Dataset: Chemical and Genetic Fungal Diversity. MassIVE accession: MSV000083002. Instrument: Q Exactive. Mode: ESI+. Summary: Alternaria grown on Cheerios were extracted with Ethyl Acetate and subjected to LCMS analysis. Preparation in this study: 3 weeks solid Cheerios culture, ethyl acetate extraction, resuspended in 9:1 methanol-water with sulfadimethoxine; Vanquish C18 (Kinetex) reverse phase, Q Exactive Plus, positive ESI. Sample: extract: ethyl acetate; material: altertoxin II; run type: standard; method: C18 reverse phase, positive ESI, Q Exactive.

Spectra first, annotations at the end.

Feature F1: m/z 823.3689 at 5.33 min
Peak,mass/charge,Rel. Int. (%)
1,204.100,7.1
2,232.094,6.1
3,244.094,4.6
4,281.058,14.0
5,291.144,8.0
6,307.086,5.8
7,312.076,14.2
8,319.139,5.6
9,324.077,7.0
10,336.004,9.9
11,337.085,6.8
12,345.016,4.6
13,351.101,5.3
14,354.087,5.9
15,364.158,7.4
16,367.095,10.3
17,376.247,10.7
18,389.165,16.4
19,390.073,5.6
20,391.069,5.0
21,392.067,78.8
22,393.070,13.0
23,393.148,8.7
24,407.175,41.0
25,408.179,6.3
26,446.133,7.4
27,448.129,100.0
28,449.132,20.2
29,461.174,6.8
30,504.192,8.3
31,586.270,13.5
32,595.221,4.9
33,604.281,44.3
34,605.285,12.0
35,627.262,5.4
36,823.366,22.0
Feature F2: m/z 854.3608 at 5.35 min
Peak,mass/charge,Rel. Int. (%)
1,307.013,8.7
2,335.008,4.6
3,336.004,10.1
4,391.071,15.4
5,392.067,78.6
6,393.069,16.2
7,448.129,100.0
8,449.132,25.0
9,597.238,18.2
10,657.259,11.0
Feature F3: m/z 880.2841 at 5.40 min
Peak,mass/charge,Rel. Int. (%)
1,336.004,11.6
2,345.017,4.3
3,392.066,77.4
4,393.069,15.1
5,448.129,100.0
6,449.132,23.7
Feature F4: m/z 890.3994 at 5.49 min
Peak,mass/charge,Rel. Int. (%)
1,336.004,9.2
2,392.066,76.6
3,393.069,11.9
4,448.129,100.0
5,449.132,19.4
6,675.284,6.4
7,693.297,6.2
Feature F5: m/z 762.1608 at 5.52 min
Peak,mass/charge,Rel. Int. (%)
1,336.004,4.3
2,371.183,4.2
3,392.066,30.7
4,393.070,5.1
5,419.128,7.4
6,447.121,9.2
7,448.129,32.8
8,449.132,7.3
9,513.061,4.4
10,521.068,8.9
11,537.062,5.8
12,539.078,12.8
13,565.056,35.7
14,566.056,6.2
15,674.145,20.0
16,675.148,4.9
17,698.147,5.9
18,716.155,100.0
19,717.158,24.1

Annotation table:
F1 (823.3689): Unknown.
F2 (854.3608): Unassigned.
F3 (880.2841): No confident match or formula.
F4 (890.3994): Unassigned.
F5 (762.1608): Unassigned.
